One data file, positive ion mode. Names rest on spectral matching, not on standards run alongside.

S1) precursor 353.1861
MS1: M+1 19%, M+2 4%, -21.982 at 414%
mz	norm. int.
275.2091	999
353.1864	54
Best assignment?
Composition C16H30N2NaO3S+; not identified further. Class: Carboxylic acids and derivatives. This ion alone may not settle the call. tR 266 s. Energy setting: 30.
Fragment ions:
- 275.2091: C15H28N2NaO+ loss of CH2O2S
- 353.1864: C16H30N2NaO3S+ (precursor)

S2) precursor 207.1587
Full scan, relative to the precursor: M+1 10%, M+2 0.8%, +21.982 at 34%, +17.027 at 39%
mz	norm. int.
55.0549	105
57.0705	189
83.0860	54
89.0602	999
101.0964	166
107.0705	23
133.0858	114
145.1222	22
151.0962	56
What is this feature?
Composition C10H23O4+; not identified further. tR 32 s. Energy setting: 30.
Fragment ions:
- 55.0549: C4H7+ loss of C6H16O4
- 57.0705: C4H9+ loss of C6H14O4
- 83.0860: C6H11+ loss of C4H12O4
- 89.0602: C4H9O2+ loss of C6H14O2
- 101.0964: C6H13O+ loss of C4H10O3
- 133.0858: C6H13O3+ loss of C4H10O
- 151.0962: C6H15O4+ loss of C4H8

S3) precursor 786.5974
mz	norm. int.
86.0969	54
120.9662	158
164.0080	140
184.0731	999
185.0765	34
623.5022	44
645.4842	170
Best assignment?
Composition C44H85NO8P+; not identified further. tR 390 s. Energy setting: 30.
Fragment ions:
- 86.0969: C5H12N+
- 184.0731: C5H15NO4P+
- 645.4842: C36H70O7P+ loss of C8H15NO

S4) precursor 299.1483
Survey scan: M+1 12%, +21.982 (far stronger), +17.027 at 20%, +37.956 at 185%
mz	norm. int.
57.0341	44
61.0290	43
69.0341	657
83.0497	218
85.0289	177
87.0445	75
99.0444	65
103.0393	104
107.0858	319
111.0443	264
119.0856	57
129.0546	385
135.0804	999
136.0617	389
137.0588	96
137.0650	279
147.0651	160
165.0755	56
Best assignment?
Likely formula C15H22O6 ([M+H]+, ion C15H23O6+). tR 58 s. Energy setting: 30.
Chance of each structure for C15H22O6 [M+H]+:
- 0.14 Cc1ccc(C2OCC(O)C(C(O)C(O)CO)O2)cc1C
- 0.11 Cc1ccc(C2OC(CO)C(O)C(C(O)CO)O2)cc1C
- 0.05 Cc1ccc(C2OCC(O)C(C(O)C(O)CO)O2)c(C)c1
- 0.70 not listed
Fragment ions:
- 57.0341: C3H5O+
- 61.0290: C2H5O2+
- 69.0341: C4H5O+
- 83.0497: C5H7O+
- 85.0289: C4H5O2+
- 87.0445: C4H7O2+
- 99.0444: C5H7O2+
- 103.0393: C4H7O3+ loss of C11H16O3
- 107.0858: C8H11+ loss of C7H12O6
- 111.0443: C6H7O2+ loss of C9H16O4
- 119.0856: C9H11+ loss of C6H12O6
- 129.0546: C6H9O3+ loss of C9H14O3
- 135.0804: C9H11O+ loss of C6H12O5
- 137.0588: C8H9O2+ loss of C7H14O4
- 147.0651: C6H11O4+ loss of C9H12O2
- 165.0755: C6H13O5+ loss of C9H10O

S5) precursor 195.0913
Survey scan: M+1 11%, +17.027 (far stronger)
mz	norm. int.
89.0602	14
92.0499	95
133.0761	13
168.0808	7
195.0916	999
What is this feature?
Composition C13H11N2+; not identified further. tR 239 s. Energy setting: 30.
Fragment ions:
- 92.0499: C6H6N+ loss of C7H5N
- 168.0808: C12H10N+ loss of HCN
- 195.0916: C13H11N2+ (precursor)

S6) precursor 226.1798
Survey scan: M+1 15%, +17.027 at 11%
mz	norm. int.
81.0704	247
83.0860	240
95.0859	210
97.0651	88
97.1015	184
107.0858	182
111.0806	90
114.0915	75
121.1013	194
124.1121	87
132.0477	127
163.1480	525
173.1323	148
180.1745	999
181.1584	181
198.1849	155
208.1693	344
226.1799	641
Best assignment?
Composition C13H24NO2+; not identified further. tR 35 s. Energy setting: 30.
Fragment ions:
- 81.0704: C6H9+ loss of C7H15NO2
- 83.0860: C6H11+ loss of C7H13NO2
- 95.0859: C7H11+ loss of C6H13NO2
- 97.0651: C6H9O+ loss of C7H15NO
- 97.1015: C7H13+ loss of C6H11NO2
- 107.0858: C8H11+ loss of C5H13NO2
- 111.0806: C7H11O+ loss of C6H13NO
- 114.0915: C6H12NO+ loss of C7H12O
- 121.1013: C9H13+ loss of C4H11NO2
- 124.1121: C8H14N+ loss of C5H10O2
- 163.1480: C12H19+ loss of CH5NO2
- 173.1323: C13H17+ loss of 2 H2O + NH3
- 180.1745: C12H22N+ loss of CH2O2
- 181.1584: C12H21O+ loss of CH3NO
- 198.1849: C12H24NO+ loss of CO
- 208.1693: C13H22NO+ loss of H2O
- 226.1799: C13H24NO2+ (precursor)

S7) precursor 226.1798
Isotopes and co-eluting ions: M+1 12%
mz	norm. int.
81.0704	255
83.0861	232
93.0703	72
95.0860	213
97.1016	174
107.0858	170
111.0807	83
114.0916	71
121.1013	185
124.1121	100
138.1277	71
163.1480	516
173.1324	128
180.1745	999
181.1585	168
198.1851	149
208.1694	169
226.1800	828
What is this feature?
Composition C13H24NO2+; not identified further. tR 65 s. Energy setting: 30.
Fragment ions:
- 81.0704: C6H9+ loss of C7H15NO2
- 83.0861: C6H11+ loss of C7H13NO2
- 93.0703: C7H9+ loss of C6H15NO2
- 95.0860: C7H11+ loss of C6H13NO2
- 97.1016: C7H13+ loss of C6H11NO2
- 107.0858: C8H11+ loss of C5H13NO2
- 111.0807: C7H11O+ loss of C6H13NO
- 114.0916: C6H12NO+ loss of C7H12O
- 121.1013: C9H13+ loss of C4H11NO2
- 124.1121: C8H14N+ loss of C5H10O2
- 138.1277: C9H16N+ loss of C4H8O2
- 163.1480: C12H19+ loss of CH5NO2
- 173.1324: C13H17+ loss of 2 H2O + NH3
- 180.1745: C12H22N+ loss of CH2O2
- 181.1585: C12H21O+ loss of CH3NO
- 198.1851: C12H24NO+ loss of CO
- 208.1694: C13H22NO+ loss of H2O
- 226.1800: C13H24NO2+ (precursor)

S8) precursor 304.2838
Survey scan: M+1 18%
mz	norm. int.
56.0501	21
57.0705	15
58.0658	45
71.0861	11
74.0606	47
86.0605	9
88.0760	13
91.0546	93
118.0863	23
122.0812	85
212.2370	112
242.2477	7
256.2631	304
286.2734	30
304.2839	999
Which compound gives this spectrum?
Composition C17H38NO3+; not identified further. Class: Organonitrogen compounds. tR 149 s. Energy setting: 30.
Fragment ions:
- 56.0501: C3H6N+
- 57.0705: C4H9+
- 58.0658: C3H8N+
- 74.0606: C3H8NO+
- 88.0760: C4H10NO+
- 91.0546: C7H7+
- 118.0863: C5H12NO2+ loss of C12H26O
- 122.0812: C4H12NO3+ loss of C13H26
- 212.2370: C14H30N+ loss of C3H8O3
- 256.2631: C16H34NO+ loss of CH4O2
- 286.2734: C17H36NO2+ loss of H2O
- 304.2839: C17H38NO3+ (precursor)

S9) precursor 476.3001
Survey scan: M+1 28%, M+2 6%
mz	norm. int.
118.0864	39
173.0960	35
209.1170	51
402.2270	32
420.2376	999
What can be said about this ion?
Composition C27H42NO6+; not identified further. tR 135 s. Energy setting: 30.
Fragment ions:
- 209.1170: C12H17O3+
- 420.2376: C23H34NO6+ loss of C4H8

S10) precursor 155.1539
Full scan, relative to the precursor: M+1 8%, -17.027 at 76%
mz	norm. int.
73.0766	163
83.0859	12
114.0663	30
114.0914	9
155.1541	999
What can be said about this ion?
Composition C9H19N2+; not identified further. tR 308 s. Energy setting: 30.
Chance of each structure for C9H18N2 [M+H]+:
- 0.13 N'-cyclohexyl-N,N-dimethylmethanimidamide, CN(C)C=NC1CCCCC1
- 0.11 N'-cyclohexylpropanimidamide, CCC(N)=NC1CCCCC1
- 0.03 N-cyclohexyl-N-methylethanimidamide, CC(=N)N(C)C1CCCCC1
- 0.73 not listed
Fragment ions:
- 73.0766: C3H9N2+ loss of C6H10
- 83.0859: C6H11+ loss of C3H8N2
- 155.1541: C9H19N2+ (precursor)

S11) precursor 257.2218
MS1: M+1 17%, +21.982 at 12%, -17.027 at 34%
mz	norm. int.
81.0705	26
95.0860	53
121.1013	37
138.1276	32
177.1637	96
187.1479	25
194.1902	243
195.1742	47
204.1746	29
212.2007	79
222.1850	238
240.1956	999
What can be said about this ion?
Likely formula C14H28N2O2 ([M+H]+, ion C14H29N2O2+). tR 35 s. Energy setting: 30.
Chance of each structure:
- 0.44 tetradecanediamide, NC(=O)CCCCCCCCCCCCC(N)=O as [M+H]+
- 0.07 13-cyanotridecanoic acid, N#CCCCCCCCCCCCCC(=O)O as [M+NH4]+
- 0.49 not listed
Fragment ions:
- 95.0860: C7H11+ loss of C7H18N2O2
- 177.1637: C13H21+ loss of CH8N2O2
- 194.1902: C13H24N+ loss of CH5NO2
- 195.1742: C13H23O+ loss of CH6N2O
- 212.2007: C13H26NO+ loss of CH3NO
- 222.1850: C14H24NO+ loss of H2O + NH3
- 240.1956: C14H26NO2+ loss of NH3

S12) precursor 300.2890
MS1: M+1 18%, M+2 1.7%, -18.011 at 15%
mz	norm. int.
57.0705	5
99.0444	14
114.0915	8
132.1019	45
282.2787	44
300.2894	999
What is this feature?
Composition C18H38NO2+; not identified further. tR 268 s. Energy setting: 30.
Fragment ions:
- 57.0705: C4H9+
- 99.0444: C5H7O2+
- 114.0915: C6H12NO+ loss of C12H26O
- 132.1019: C6H14NO2+ loss of C12H24
- 282.2787: C18H36NO+ loss of H2O
- 300.2894: C18H38NO2+ (precursor)

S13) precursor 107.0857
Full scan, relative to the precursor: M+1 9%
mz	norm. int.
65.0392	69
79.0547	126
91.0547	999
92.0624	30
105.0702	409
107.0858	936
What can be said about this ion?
Composition C8H11+; not identified further. tR 31 s. Energy setting: 30.
Chance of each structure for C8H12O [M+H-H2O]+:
- 0.07 2,5-dimethylcyclohexa-2,4-dien-1-ol, CC1=CC=C(C)C(O)C1
- 0.06 1,5-dimethylcyclohexa-2,4-dien-1-ol, CC1=CC=CC(C)(O)C1
- 0.05 1,4-dimethylcyclohexa-2,4-dien-1-ol, CC1=CCC(C)(O)C=C1
- 0.82 not listed
Fragment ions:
- 65.0392: C5H5+ loss of C3H6
- 79.0547: C6H7+ loss of C2H4
- 91.0547: C7H7+ loss of CH4
- 107.0858: C8H11+ (precursor)

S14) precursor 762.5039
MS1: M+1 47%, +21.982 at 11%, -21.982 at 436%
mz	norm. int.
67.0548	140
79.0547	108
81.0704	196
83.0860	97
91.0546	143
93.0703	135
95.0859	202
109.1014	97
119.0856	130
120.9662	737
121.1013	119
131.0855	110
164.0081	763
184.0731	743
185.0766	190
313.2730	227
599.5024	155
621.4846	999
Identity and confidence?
Composition C41H74NNaO8P+; not identified further. This ion alone may not settle the call. tR 401 s. Energy setting: 30.
Fragment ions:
- 67.0548: C5H7+
- 79.0547: C6H7+
- 81.0704: C6H9+
- 83.0860: C6H11+
- 91.0546: C7H7+
- 93.0703: C7H9+
- 95.0859: C7H11+
- 109.1014: C8H13+
- 119.0856: C9H11+
- 121.1013: C9H13+
- 131.0855: C10H11+
- 164.0081: C2H8NNaO4P+
- 313.2730: C19H37O3+
- 621.4846: C39H66NaO4+ loss of C2H8NO4P

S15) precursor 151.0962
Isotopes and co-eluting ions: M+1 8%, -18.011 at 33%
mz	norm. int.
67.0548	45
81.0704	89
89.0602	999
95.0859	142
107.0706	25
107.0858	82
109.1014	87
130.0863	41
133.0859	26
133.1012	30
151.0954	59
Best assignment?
Composition C6H15O4+; not identified further. Class: Organooxygen compounds. May be an in-source fragment. tR 33 s. Energy setting: 30.
Fragment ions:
- 67.0548: C5H7+ loss of CH8O4
- 89.0602: C4H9O2+ loss of C2H6O2
- 151.0954: C6H15O4+ (precursor)

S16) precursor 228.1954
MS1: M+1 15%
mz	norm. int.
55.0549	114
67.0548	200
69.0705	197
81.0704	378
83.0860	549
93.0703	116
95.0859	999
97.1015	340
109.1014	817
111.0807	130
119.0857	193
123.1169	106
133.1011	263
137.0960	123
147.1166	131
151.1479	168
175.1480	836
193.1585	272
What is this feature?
Composition C13H26NO2+; not identified further. Class: Fatty Acyls. tR 32 s. Energy setting: 30.
Fragment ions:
- 55.0549: C4H7+ loss of C9H19NO2
- 67.0548: C5H7+ loss of C8H19NO2
- 69.0705: C5H9+ loss of C8H17NO2
- 81.0704: C6H9+ loss of C7H17NO2
- 83.0860: C6H11+ loss of C7H15NO2
- 93.0703: C7H9+ loss of C6H17NO2
- 95.0859: C7H11+ loss of C6H15NO2
- 97.1015: C7H13+ loss of C6H13NO2
- 109.1014: C8H13+ loss of C5H13NO2
- 111.0807: C7H11O+ loss of C6H15NO
- 119.0857: C9H11+ loss of C4H15NO2
- 123.1169: C9H15+ loss of C4H11NO2
- 133.1011: C10H13+ loss of C3H13NO2
- 147.1166: C11H15+ loss of C2H11NO2
- 151.1479: C11H19+ loss of C2H7NO2
- 175.1480: C13H19+ loss of 2 H2O + NH3
- 193.1585: C13H21O+ loss of H2O + NH3

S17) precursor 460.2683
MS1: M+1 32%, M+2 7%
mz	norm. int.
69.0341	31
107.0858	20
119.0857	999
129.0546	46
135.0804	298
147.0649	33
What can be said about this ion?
Formula only (level 4): ion C26H38NO6+; adduct uncertain. tR 42 s. Energy setting: 30.
Fragment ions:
- 119.0857: C9H11+
- 129.0546: C6H9O3+
- 135.0804: C9H11O+

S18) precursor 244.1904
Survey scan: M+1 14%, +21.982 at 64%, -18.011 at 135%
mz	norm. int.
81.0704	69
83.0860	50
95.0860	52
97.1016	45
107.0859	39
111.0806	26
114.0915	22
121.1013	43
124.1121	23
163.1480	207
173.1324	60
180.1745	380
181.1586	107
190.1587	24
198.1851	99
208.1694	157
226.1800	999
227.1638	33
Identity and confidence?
Likely formula C13H25NO3 ([M+H]+, ion C13H26NO3+). tR 64 s. Energy setting: 30.
Chance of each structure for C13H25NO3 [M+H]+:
- 0.21 13-amino-13-oxotridecanoic acid, NC(=O)CCCCCCCCCCCC(=O)O (in silico)
- 0.79 not listed
Fragment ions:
- 81.0704: C6H9+ loss of C7H17NO3
- 83.0860: C6H11+ loss of C7H15NO3
- 95.0860: C7H11+ loss of C6H15NO3
- 97.1016: C7H13+ loss of C6H13NO3
- 121.1013: C9H13+ loss of C4H13NO3
- 163.1480: C12H19+ loss of CH7NO3
- 173.1324: C13H17+ loss of H9NO3
- 180.1745: C12H22N+ loss of CH2O2 + H2O
- 181.1586: C12H21O+ loss of CH5NO2
- 198.1851: C12H24NO+ loss of CH2O2
- 208.1694: C13H22NO+ loss of 2 H2O
- 226.1800: C13H24NO2+ loss of H2O

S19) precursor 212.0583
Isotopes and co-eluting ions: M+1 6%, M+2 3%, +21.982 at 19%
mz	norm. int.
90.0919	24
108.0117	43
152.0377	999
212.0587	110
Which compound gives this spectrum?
Likely formula C6H13NO5S ([M+H]+, ion C6H14NO5S+). tR 122 s. Energy setting: 30.
Chance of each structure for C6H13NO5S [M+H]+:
- 0.24 3-(2-sulfoethylamino)butanoic acid, CC(CC(=O)O)NCCS(=O)(=O)O
- 0.76 not listed
Fragment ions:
- 108.0117: C2H6NO2S+ loss of C4H8O3
- 152.0377: C4H10NO3S+ loss of C2H4O2
- 212.0587: C6H14NO5S+ (precursor)

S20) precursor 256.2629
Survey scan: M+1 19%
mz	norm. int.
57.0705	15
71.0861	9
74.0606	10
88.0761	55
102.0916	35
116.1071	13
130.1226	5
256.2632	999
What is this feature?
C16H33NO, seen as [M+H]+. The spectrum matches Palmitamide, CCCCCCCCCCCCCCCC(N)=O (MSI level 2). Shorthand FA 16:0 amide. Branching and double-bond position are not determined by this spectrum. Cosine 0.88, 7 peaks. tR 30 s. Energy setting: 30.
Fragment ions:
- 57.0705: C4H9+ loss of C12H25NO
- 71.0861: C5H11+ loss of C11H23NO
- 74.0606: C3H8NO+ loss of C13H26
- 88.0761: C4H10NO+ loss of C12H24
- 102.0916: C5H12NO+ loss of C11H22
- 116.1071: C6H14NO+ loss of C10H20
- 130.1226: C7H16NO+ loss of C9H18
- 256.2632: C16H34NO+ (precursor)

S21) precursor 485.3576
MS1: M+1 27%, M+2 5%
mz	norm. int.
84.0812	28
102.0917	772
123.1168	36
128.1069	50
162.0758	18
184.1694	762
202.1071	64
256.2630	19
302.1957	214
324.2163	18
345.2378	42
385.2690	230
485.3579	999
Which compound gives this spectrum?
Composition C26H49N2O6+; not identified further. tR 98 s. Energy setting: 30.
Fragment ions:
- 102.0917: C5H12NO+
- 123.1168: C9H15+
- 128.1069: C7H14NO+
- 184.1694: C11H22NO+
- 202.1071: C9H16NO4+
- 302.1957: C15H28NO5+ loss of C11H21NO
- 345.2378: C17H33N2O5+ loss of C9H16O
- 385.2690: C20H37N2O5+ loss of C6H12O
- 485.3579: C26H49N2O6+ (precursor)

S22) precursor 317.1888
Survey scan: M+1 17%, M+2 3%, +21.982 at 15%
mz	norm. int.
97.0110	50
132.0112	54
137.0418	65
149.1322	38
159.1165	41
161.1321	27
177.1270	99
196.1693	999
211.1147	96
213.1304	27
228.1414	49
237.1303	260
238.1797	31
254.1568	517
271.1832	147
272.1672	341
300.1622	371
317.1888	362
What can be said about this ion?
Likely formula C15H28N2O3S ([M+H]+, ion C15H29N2O3S+). Class: Carboxylic acids and derivatives. tR 330 s. Energy setting: 30.
Fragment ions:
- 97.0110: C5H5S+
- 132.0112: C4H6NO2S+ loss of C11H23NO
- 137.0418: C8H9S+ loss of C7H20N2O3
- 159.1165: C12H15+ loss of C3H14N2O3S
- 177.1270: C12H17O+ loss of C3H12N2O2S
- 196.1693: C12H22NO+ loss of C3H7NO2S
- 211.1147: C12H19OS+ loss of C3H10N2O2
- 228.1414: C12H22NOS+ loss of C3H7NO2
- 237.1303: C14H21OS+ loss of CH8N2O2
- 254.1568: C14H24NOS+ loss of CH5NO2
- 271.1832: C14H27N2OS+ loss of CH2O2
- 272.1672: C14H26NO2S+ loss of CH3NO
- 300.1622: C15H26NO3S+ loss of NH3
- 317.1888: C15H29N2O3S+ (precursor)

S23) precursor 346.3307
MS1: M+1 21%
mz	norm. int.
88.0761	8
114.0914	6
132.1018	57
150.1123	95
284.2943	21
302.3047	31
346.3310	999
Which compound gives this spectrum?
Composition C20H44NO3+; not identified further. tR 382 s. Energy setting: 30.
Fragment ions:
- 88.0761: C4H10NO+
- 114.0914: C6H12NO+
- 132.1018: C6H14NO2+
- 150.1123: C6H16NO3+ loss of C14H28
- 284.2943: C18H38NO+ loss of C2H6O2
- 302.3047: C18H40NO2+ loss of C2H4O
- 346.3310: C20H44NO3+ (precursor)

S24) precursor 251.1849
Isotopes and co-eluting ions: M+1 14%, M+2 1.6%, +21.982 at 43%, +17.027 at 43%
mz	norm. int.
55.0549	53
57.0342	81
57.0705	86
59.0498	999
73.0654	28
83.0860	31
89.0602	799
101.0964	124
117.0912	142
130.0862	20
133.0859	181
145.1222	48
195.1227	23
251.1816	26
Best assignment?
Likely formula C12H26O5 ([M+H]+, ion C12H27O5+). tR 34 s. Energy setting: 30.
Chance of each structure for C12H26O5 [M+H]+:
- 0.24 Tetraethyleneglycol monobutyl ether, CCCCOCCOCCOCCOCCO
- 0.76 not listed
Fragment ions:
- 55.0549: C4H7+ loss of C8H20O5
- 57.0342: C3H5O+ loss of C9H22O4
- 57.0705: C4H9+ loss of C8H18O5
- 59.0498: C3H7O+ loss of C9H20O4
- 89.0602: C4H9O2+ loss of C8H18O3
- 101.0964: C6H13O+ loss of C6H14O4
- 117.0912: C6H13O2+ loss of C6H14O3
- 133.0859: C6H13O3+ loss of C6H14O2
- 145.1222: C8H17O2+ loss of C4H10O3

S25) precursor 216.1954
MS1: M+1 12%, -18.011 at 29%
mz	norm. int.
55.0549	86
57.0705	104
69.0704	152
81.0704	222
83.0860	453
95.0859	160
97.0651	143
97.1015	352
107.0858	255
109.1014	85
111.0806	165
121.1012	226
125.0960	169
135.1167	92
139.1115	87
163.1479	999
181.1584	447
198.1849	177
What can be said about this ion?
Composition C12H26NO2+; not identified further. tR 34 s. Energy setting: 30.
Fragment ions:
- 55.0549: C4H7+ loss of C8H19NO2
- 57.0705: C4H9+ loss of C8H17NO2
- 69.0704: C5H9+ loss of C7H17NO2
- 81.0704: C6H9+ loss of C6H17NO2
- 83.0860: C6H11+ loss of C6H15NO2
- 95.0859: C7H11+ loss of C5H15NO2
- 97.0651: C6H9O+ loss of C6H17NO
- 97.1015: C7H13+ loss of C5H13NO2
- 107.0858: C8H11+ loss of C4H15NO2
- 109.1014: C8H13+ loss of C4H13NO2
- 111.0806: C7H11O+ loss of C5H15NO
- 121.1012: C9H13+ loss of C3H13NO2
- 135.1167: C10H15+ loss of C2H11NO2
- 139.1115: C9H15O+ loss of C3H11NO
- 163.1479: C12H19+ loss of 2 H2O + NH3
- 181.1584: C12H21O+ loss of H2O + NH3
- 198.1849: C12H24NO+ loss of H2O

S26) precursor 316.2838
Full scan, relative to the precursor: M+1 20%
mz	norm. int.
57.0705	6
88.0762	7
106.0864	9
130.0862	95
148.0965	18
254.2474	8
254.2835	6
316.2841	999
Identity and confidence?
Composition C18H38NO3+; not identified further. tR 305 s. Energy setting: 30.
Fragment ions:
- 57.0705: C4H9+
- 88.0762: C4H10NO+
- 106.0864: C4H12NO2+
- 130.0862: C6H12NO2+ loss of C12H26O
- 148.0965: C6H14NO3+ loss of C12H24
- 254.2474: C16H32NO+ loss of C2H6O2
- 254.2835: C17H36N+ loss of CH2O3
- 316.2841: C18H38NO3+ (precursor)

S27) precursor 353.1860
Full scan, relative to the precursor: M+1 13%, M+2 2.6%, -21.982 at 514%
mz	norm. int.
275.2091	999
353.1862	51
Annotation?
Composition C16H30N2NaO3S+; not identified further. This ion alone may not settle the call. tR 37 s. Energy setting: 30.
Fragment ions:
- 275.2091: C15H28N2NaO+ loss of CH2O2S
- 353.1862: C16H30N2NaO3S+ (precursor)

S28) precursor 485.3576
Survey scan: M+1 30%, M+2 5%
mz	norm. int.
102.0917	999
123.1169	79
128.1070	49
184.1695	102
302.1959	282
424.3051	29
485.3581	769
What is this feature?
Composition C26H49N2O6+; not identified further. tR 124 s. Energy setting: 30.
Fragment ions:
- 102.0917: C5H12NO+
- 123.1169: C9H15+
- 128.1070: C7H14NO+
- 184.1695: C11H22NO+
- 302.1959: C15H28NO5+ loss of C11H21NO
- 485.3581: C26H49N2O6+ (precursor)

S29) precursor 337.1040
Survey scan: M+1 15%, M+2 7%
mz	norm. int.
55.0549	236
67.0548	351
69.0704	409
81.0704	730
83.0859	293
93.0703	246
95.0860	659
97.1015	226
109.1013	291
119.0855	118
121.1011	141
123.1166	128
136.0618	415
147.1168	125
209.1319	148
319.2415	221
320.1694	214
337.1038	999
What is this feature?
Likely formula C15H22O6 ([M+K]+, ion C15H22KO6+). This ion alone may not settle the call. tR 57 s. Energy setting: 30.
Fragment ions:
- 55.0549: C4H7+
- 67.0548: C5H7+
- 69.0704: C5H9+
- 81.0704: C6H9+
- 83.0859: C6H11+
- 93.0703: C7H9+
- 95.0860: C7H11+
- 97.1015: C7H13+
- 109.1013: C8H13+
- 119.0855: C9H11+
- 121.1011: C9H13+
- 123.1166: C9H15+
- 147.1168: C11H15+ loss of C4H7KO6
- 337.1038: C15H22KO6+ (precursor)

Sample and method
Sample origin: Mus musculus
MS platform: Thermo Q Exactive HF-X Orbitrap
Genotype: hepatic Pptc7 knockout
Treatment: fasting 18 h
Extract: acetonitrile/methanol/water 4/4/2
Material: Liver
Method: HILIC positive mode
Run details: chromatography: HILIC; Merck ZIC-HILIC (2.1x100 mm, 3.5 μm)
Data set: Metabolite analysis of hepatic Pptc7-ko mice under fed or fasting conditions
